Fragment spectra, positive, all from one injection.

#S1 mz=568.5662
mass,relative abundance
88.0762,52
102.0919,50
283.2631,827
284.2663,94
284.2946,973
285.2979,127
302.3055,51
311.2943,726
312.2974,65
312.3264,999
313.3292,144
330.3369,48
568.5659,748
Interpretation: Composition C36H74NO3+; not identified further. Class: Fatty Acyls. Confidence 0.99. Elutes at 8.3 min.
Annotated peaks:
- m/z 283.2631 C18H35O2+
- m/z 284.2946 C18H38NO+
- m/z 302.3055 C18H40NO2+
- m/z 311.2943 C20H39O2+
- m/z 312.3264 C20H42NO+
- m/z 330.3369 C20H44NO2+
- m/z 568.5659 C36H74NO3+ precursor

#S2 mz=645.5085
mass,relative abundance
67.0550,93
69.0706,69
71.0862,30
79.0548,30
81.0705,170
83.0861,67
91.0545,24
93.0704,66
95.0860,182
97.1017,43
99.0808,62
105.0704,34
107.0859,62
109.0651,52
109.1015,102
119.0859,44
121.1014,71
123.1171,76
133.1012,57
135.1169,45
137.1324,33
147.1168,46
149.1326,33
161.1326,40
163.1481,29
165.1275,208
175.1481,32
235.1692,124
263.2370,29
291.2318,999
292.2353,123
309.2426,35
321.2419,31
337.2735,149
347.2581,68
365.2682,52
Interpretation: Likely formula C40H68O6 ([M+H]+, ion C40H69O6+). Confidence 0.97. Elutes at 8.0 min.
Annotated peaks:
- m/z 67.0550 C5H7+
- m/z 69.0706 C5H9+
- m/z 81.0705 C6H9+
- m/z 83.0861 C6H11+
- m/z 93.0704 C7H9+
- m/z 95.0860 C7H11+
- m/z 97.1017 C7H13+
- m/z 99.0808 C6H11O+
- m/z 107.0859 C8H11+
- m/z 109.0651 C7H9O+
- m/z 109.1015 C8H13+
- m/z 119.0859 C9H11+
- m/z 121.1014 C9H13+
- m/z 133.1012 C10H13+
- m/z 135.1169 C10H15+
- m/z 147.1168 C11H15+
- m/z 161.1326 C12H17+
- m/z 165.1275 C11H17O+
- m/z 235.1692 C15H23O2+
- m/z 291.2318 C19H31O2+
- m/z 337.2735 C21H37O3+
- m/z 347.2581 C22H35O3+
- m/z 365.2682 C22H37O4+

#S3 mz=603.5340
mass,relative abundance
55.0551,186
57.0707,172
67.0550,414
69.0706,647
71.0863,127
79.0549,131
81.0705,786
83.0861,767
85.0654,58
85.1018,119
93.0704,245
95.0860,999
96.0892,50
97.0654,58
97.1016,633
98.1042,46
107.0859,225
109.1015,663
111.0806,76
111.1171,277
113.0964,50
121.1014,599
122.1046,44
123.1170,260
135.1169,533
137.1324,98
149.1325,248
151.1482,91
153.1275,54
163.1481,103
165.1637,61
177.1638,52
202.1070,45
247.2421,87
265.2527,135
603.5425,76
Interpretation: Composition C39H71O4+; not identified further. Confidence 1.00. Elutes at 7.9 min.
Annotated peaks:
- m/z 55.0551 C4H7+
- m/z 57.0707 C4H9+
- m/z 67.0550 C5H7+
- m/z 69.0706 C5H9+
- m/z 71.0863 C5H11+
- m/z 79.0549 C6H7+
- m/z 81.0705 C6H9+
- m/z 83.0861 C6H11+
- m/z 85.0654 C5H9O+
- m/z 85.1018 C6H13+
- m/z 93.0704 C7H9+
- m/z 95.0860 C7H11+
- m/z 97.0654 C6H9O+
- m/z 97.1016 C7H13+
- m/z 107.0859 C8H11+
- m/z 109.1015 C8H13+
- m/z 111.0806 C7H11O+
- m/z 111.1171 C8H15+
- m/z 113.0964 C7H13O+
- m/z 121.1014 C9H13+
- m/z 135.1169 C10H15+
- m/z 137.1324 C10H17+
- m/z 149.1325 C11H17+
- m/z 151.1482 C11H19+
- m/z 153.1275 C10H17O+
- m/z 163.1481 C12H19+
- m/z 165.1637 C12H21+
- m/z 177.1638 C13H21+
- m/z 247.2421 C18H31+
- m/z 265.2527 C18H33O+
- m/z 603.5425 C39H71O4+ precursor

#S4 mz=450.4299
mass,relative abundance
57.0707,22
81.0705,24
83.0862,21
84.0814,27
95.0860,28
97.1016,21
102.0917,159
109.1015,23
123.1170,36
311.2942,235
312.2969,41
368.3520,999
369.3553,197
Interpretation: Composition C29H56NO2+; not identified further. Confidence 0.97. Elutes at 7.9 min.
Annotated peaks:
- m/z 102.0917 C5H12NO+
- m/z 311.2942 C20H39O2+
- m/z 368.3520 C23H46NO2+ (loss of C6H10)

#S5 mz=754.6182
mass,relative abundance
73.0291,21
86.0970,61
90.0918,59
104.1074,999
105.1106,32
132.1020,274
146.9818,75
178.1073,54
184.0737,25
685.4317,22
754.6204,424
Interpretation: Ion formula probably C44H84NO8+. Elutes at 8.1 min.
Annotated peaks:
- m/z 86.0970 C5H12N+
- m/z 90.0918 C4H12NO+
- m/z 104.1074 C5H14NO+
- m/z 132.1020 C6H14NO2+
- m/z 178.1073 C7H16NO4+
- m/z 754.6204 C44H84NO8+ precursor

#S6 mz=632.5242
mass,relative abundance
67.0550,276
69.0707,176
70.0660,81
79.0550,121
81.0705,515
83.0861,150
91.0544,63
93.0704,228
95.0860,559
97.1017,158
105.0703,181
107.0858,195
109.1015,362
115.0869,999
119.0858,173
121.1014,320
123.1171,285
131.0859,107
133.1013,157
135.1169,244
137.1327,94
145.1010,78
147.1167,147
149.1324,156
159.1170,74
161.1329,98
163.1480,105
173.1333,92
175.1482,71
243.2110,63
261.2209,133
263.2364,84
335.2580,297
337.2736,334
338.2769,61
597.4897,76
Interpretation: Lipid: DG 18:2_18:3 (C39H66O5, [M+NH4]+). Elutes at 8.0 min.
Annotated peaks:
- m/z 67.0550 C5H7+
- m/z 69.0707 C5H9+
- m/z 70.0660 C4H8N+
- m/z 79.0550 C6H7+
- m/z 81.0705 C6H9+
- m/z 83.0861 C6H11+
- m/z 91.0544 C7H7+
- m/z 93.0704 C7H9+
- m/z 95.0860 C7H11+
- m/z 97.1017 C7H13+
- m/z 105.0703 C8H9+
- m/z 107.0858 C8H11+
- m/z 109.1015 C8H13+
- m/z 119.0858 C9H11+
- m/z 121.1014 C9H13+
- m/z 131.0859 C10H11+
- m/z 133.1013 C10H13+
- m/z 135.1169 C10H15+
- m/z 137.1327 C10H17+
- m/z 145.1010 C11H13+
- m/z 147.1167 C11H15+
- m/z 149.1324 C11H17+
- m/z 159.1170 C12H15+
- m/z 161.1329 C12H17+
- m/z 163.1480 C12H19+
- m/z 173.1333 C13H17+
- m/z 175.1482 C13H19+
- m/z 243.2110 C18H27+
- m/z 261.2209 C18H29O+
- m/z 335.2580 C21H35O3+
- m/z 337.2736 C21H37O3+
- m/z 597.4897 C39H65O4+ (loss of H2O + NH3)

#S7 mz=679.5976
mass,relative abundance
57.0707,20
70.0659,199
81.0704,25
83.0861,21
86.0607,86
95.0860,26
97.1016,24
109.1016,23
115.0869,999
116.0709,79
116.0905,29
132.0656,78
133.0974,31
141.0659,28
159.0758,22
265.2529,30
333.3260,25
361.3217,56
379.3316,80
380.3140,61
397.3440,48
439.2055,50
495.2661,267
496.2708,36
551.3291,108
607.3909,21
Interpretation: Likely formula C41H78N2O5 ([M+H]+, ion C41H79N2O5+). Class: Carboxylic acids and derivatives. Confidence 0.94. Elutes at 8.3 min.
Candidates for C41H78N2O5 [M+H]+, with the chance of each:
- CCCCCCCCC=CCCCCCCCC(=O)OC(CCCCCCCCCCCCCCC)CC(=O)NC(CCCN)C(=O)O (in silico) (13%)
- CCCCCCCCC=CCCCCCCCC(=O)OC(CCCCCCCCC)CCCCCCCC(=O)NC(CCCN)C(=O)O (6%)
- CCCCCCCCC=CCCCCCCCC(=O)OC(CCCCCC)CCCCCCCCCCC(=O)NC(CCCN)C(=O)O (in silico) (3%)
- not listed (78%)
Annotated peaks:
- m/z 70.0659 C4H8N+
- m/z 86.0607 C4H8NO+
- m/z 115.0869 C5H11N2O+
- m/z 116.0709 C5H10NO2+
- m/z 132.0656 C5H10NO3+
- m/z 361.3217 C23H41N2O+
- m/z 379.3316 C23H43N2O2+
- m/z 397.3440 C23H45N2O3+

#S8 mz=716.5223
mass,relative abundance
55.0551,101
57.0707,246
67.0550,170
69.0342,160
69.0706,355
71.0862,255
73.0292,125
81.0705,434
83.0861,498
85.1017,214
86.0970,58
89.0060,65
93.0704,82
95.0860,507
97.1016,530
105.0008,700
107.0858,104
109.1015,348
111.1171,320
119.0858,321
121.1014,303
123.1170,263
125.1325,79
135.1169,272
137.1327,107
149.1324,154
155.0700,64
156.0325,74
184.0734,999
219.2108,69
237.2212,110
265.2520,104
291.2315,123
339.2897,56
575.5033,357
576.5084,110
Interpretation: Composition C39H75NO8P+; not identified further. Class: Glycerophospholipids. Confidence 0.99. Elutes at 8.0 min.
Annotated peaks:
- m/z 55.0551 C4H7+
- m/z 57.0707 C4H9+
- m/z 67.0550 C5H7+
- m/z 69.0342 C4H5O+
- m/z 69.0706 C5H9+
- m/z 71.0862 C5H11+
- m/z 73.0292 C3H5O2+
- m/z 81.0705 C6H9+
- m/z 83.0861 C6H11+
- m/z 85.1017 C6H13+
- m/z 86.0970 C5H12N+
- m/z 93.0704 C7H9+
- m/z 95.0860 C7H11+
- m/z 97.1016 C7H13+
- m/z 107.0858 C8H11+
- m/z 109.1015 C8H13+
- m/z 111.1171 C8H15+
- m/z 119.0858 C9H11+
- m/z 121.1014 C9H13+
- m/z 125.1325 C9H17+
- m/z 135.1169 C10H15+
- m/z 137.1327 C10H17+
- m/z 149.1324 C11H17+
- m/z 155.0700 C8H11O3+
- m/z 184.0734 C5H15NO4P+
- m/z 219.2108 C16H27+
- m/z 237.2212 C16H29O+
- m/z 291.2315 C19H31O2+
- m/z 339.2897 C21H39O3+
- m/z 575.5033 C37H67O4+

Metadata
Species: Mus musculus
MS platform: Q Exactive Plus
Run details: dose: 0; material: cells; treatment: untreated control; strain: Neuro-2a
Project: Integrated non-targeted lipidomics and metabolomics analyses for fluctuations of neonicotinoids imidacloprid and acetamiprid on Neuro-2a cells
